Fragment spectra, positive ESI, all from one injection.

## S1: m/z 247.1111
247.1103 11 precursor
201.1053 9 C9H17N2OS+
132.1017 21 C6H14NO2+
88.0214 100 C3H6NS+
86.0963 51 C5H12N+
79.0541 4 C6H7+
ID: Likely formula C10H18N2O3S ([M+H]+, ion C10H19N2O3S+). Class: Carboxylic acids and derivatives. Collision energy 27.5.
Candidates for C10H18N2O3S [M+H]+, with the chance of each: 3-methyl-2-(1,3-thiazolidine-4-carbonylamino)pentanoic acid, CCC(C)C(NC(=O)C1CSCN1)C(=O)O (0.14) | 4-methyl-2-(1,3-thiazolidine-4-carbonylamino)pentanoic acid, CC(C)CC(NC(=O)C1CSCN1)C(=O)O (0.05) | something else (0.81)

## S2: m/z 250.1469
233.1201 14 C11H21O3S+
232.1362 5 C11H22NO2S+
161.0992 67 C8H17OS+
120.0112 6 C3H6NO2S+
111.1167 9 C8H15+
88.0391 10 C3H6NO2+
88.0214 8 C3H6NS+
87.0262 15 C4H7S+
69.0699 100 C5H9+
67.0542 10 C5H7+
62.9900 28 CH3OS+
57.0701 10 C4H9+
55.0545 18 C4H7+
ID: Likely formula C11H23NO3S ([M+H]+, ion C11H24NO3S+). Class: Carboxylic acids and derivatives. Collision energy 27.5.
Candidates for C11H23NO3S [M+H]+, with the chance of each: 2-amino-3-(8-hydroxyoctylsulfanyl)propanoic acid, NC(CSCCCCCCCCO)C(=O)O (0.12) | CCCCCC(O)CCSCC(N)C(=O)O (in silico) (0.05) | CCCCCCC(O)CSCC(N)C(=O)O (in silico) (0.03) | something else (0.80)

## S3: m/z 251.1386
251.1395 8 precursor
234.1122 45 C13H16NO3+
188.1068 79 C12H14NO+
170.0964 14 C12H12N+
166.0863 14 C9H12NO2+
146.0599 15 C9H8NO+
131.0491 18 C9H7O+
121.0837 5
121.0645 4 C8H9O+
120.0806 100 C8H10N+
107.0490 18 C7H7O+
103.0541 34 C8H7+
98.9751 4
86.0599 20 C4H8NO+
79.0539 6 C6H7+
70.0651 4 C4H8N+
69.0335 15 C4H5O+
56.9650 8
ID: Likely formula C13H18N2O3 ([M+H]+, ion C13H19N2O3+). Class: Carboxylic acids and derivatives. Collision energy 27.5.
Candidates for C13H18N2O3 [M+H]+, with the chance of each: 2-(4-aminobutanoylamino)-3-phenylpropanoic acid, NCCCC(=O)NC(Cc1ccccc1)C(=O)O (in silico) (0.21) | something else (0.79)

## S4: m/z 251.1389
251.1391 5 precursor
234.1121 13 C13H16NO3+
206.0811 5 C11H12NO3+
122.0962 15 C8H12N+
120.0806 15 C8H10N+
105.0698 100 C8H9+
84.0443 35 C4H6NO+
ID: Likely formula C13H18N2O3 ([M+H]+, ion C13H19N2O3+). Class: Carboxylic acids and derivatives. Collision energy 27.5.
Candidates for C13H18N2O3 [M+H]+, with the chance of each: 2-amino-5-oxo-5-(2-phenylethylamino)pentanoic acid, NC(CCC(=O)NCCc1ccccc1)C(=O)O (in silico) (0.23) | something else (0.77)

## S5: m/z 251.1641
251.1640 11 precursor
233.1528 12 C15H21O2+
187.1478 10 C14H19+
147.1169 10 C11H15+
145.1011 14 C11H13+
131.0854 23 C10H11+
123.1164 8 C9H15+
121.1010 12 C9H13+
121.0647 14 C8H9O+
119.0854 24 C9H11+
105.0698 29 C8H9+
95.0853 21 C7H11+
95.0490 43 C6H7O+
93.0697 22 C7H9+
91.0541 34 C7H7+
81.0698 76 C6H9+
81.0334 100 C5H5O+
79.0541 36 C6H7+
69.0699 17 C5H9+
67.0543 55 C5H7+
55.0545 22 C4H7+
53.0390 9 C4H5+
ID: The ion is C15H23O3+. Collision energy 27.5.
Candidates for C15H22O3 [M+H]+, with the chance of each: 11-(furan-2-yl)undec-9-enoic acid, O=C(O)CCCCCCCC=CCc1ccco1 (0.19) | something else (0.81)

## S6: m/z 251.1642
251.1634 10 precursor
233.1531 12 C15H21O2+
187.1476 9 C14H19+
147.1167 17 C11H15+
145.1013 11 C11H13+
131.0853 23 C10H11+
123.1165 13 C9H15+
121.1010 14 C9H13+
121.0646 16 C8H9O+
119.0854 25 C9H11+
107.0855 12 C8H11+
105.0697 33 C8H9+
95.0854 25 C7H11+
95.0490 43 C6H7O+
93.0697 23 C7H9+
91.0540 41 C7H7+
81.0698 88 C6H9+
81.0334 100 C5H5O+
79.0542 35 C6H7+
69.0699 27 C5H9+
67.0543 64 C5H7+
55.0545 26 C4H7+
ID: The ion is C15H23O3+. Collision energy 27.5.
Candidates for C15H22O3 [M+H]+, with the chance of each: 11-(furan-2-yl)undec-9-enoic acid, O=C(O)CCCCCCCC=CCc1ccco1 (0.19) | something else (0.81)

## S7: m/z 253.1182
253.1180 4 precursor
120.0805 100 C8H10N+
120.0443 7 C7H6NO+
107.0489 12 C7H7O+
103.0540 7 C8H7+
97.0283 4 C5H5O2+
88.0392 6 C3H6NO2+
85.0283 21 C4H5O2+
73.0647 7 C4H9O+
69.0335 5 C4H5O+
ID: Likely formula C12H16N2O4 ([M+H]+, ion C12H17N2O4+). Class: Carboxylic acids and derivatives. Collision energy 27.5.
Candidates for C12H16N2O4 [M+H]+, with the chance of each: H-Phe-Ser-OH, NC(Cc1ccccc1)C(=O)NC(CO)C(=O)O (0.16) | Ser-phe, NC(CO)C(=O)NC(Cc1ccccc1)C(=O)O (0.11) | 2-amino-3-[(2S)-2-amino-3-phenylpropanoyl]oxypropanoic acid, NC(COC(=O)C(N)Cc1ccccc1)C(=O)O (in silico) (0.03) | something else (0.70)

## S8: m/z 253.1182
253.1163 6 precursor
207.1124 5 C11H15N2O2+
166.0860 28 C9H12NO2+
124.0867 5
120.0806 100 C8H10N+
120.0442 11
81.0446 5
70.0652 4 C4H8N+
60.0446 56 C2H6NO+
ID: Formula C12H16N2O4, ion [M+H]+. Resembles Ser-phe (NC(CO)C(=O)NC(Cc1ccccc1)C(=O)O) but not peak for peak; possibly an isomer. Belongs to Carboxylic acids and derivatives. Collision energy 27.5.

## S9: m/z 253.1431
135.0801 51 C9H11O+
119.0852 24 C9H11+
113.0596 7 C6H9O2+
109.0645 8 C7H9O+
107.0854 100 C8H11+
105.0699 13 C8H9+
91.0540 17 C7H7+
83.0489 10 C5H7O+
79.0540 6 C6H7+
71.0490 24 C4H7O+
57.0336 7 C3H5O+
55.0545 6 C4H7+
ID: Likely formula C14H20O4 ([M+H]+, ion C14H21O4+). Class: Benzene and substituted derivatives. Collision energy 27.5.
Candidates for C14H20O4 [M+H]+, with the chance of each: Cc1ccc(C2OCC(CO)(CO)CO2)cc1C (0.40) | something else (0.60)

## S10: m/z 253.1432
235.1329 20 C14H19O3+
217.1221 46 C14H17O2+
199.1114 29 C14H15O+
189.1268 22 C13H17O+
175.1114 21 C12H15O+
171.1164 19 C13H15+
157.1011 16 C12H13+
147.1165 30 C11H15+
121.0645 100 C8H9O+
119.0853 21 C9H11+
109.0646 38 C7H9O+
107.0854 23 C8H11+
105.0697 39 C8H9+
100.1119 49
95.0854 22 C7H11+
95.0489 19 C6H7O+
93.0697 60 C7H9+
91.0540 25 C7H7+
81.0697 54 C6H9+
79.0541 36 C6H7+
67.0543 20 C5H7+
55.0546 29 C4H7+
ID: The ion is C14H21O4+. Collision energy 27.5.

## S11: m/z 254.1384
254.1381 26 precursor
195.1122 9
195.0650 32 C10H11O4+
189.0069 5
177.0540 7 C10H9O3+
161.0115 7
153.0544 100 C8H9O3+
149.0595 85 C9H9O2+
143.0012 5
125.0595 61 C7H9O2+
120.0442 46 C7H6NO+
119.0489 9 C8H7O+
111.0439 40 C6H7O2+
93.0333 16 C6H5O+
92.0495 10 C6H6N+
91.0540 9 C7H7+
65.0386 9 C5H5+
60.0810 59 C3H10N+
ID: The ion is C13H20NO4+. Class: Carboxylic acids and derivatives. Collision energy 27.5.

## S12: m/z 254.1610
254.1607 37 precursor
195.1126 100 C10H15N2O2+
194.1287 9 C10H16N3O+
167.1177 25 C9H15N2O+
153.0545 12
149.0597 10
125.0707 24 C6H9N2O+
125.0597 5 C7H9O2+
120.0441 8 C7H6NO+
111.0438 5 C6H7O2+
98.0598 17 C5H8NO+
70.0651 21 C4H8N+
60.0810 7 C3H10N+
ID: Likely formula C11H19N5O2 ([M+H]+, ion C11H20N5O2+). Class: Carboxylic acids and derivatives. Collision energy 27.5.
Candidates for C11H19N5O2 [M+H]+, with the chance of each: Verpacamide A, NC(N)=NCCCC1NC(=O)C2CCCN2C1=O (0.46) | something else (0.54)

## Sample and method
Organism listed for the study: Glycine max
Instrument: Q Exactive
Project: Reference metabolome of Glycine max, several tissues, redundant spectra removed
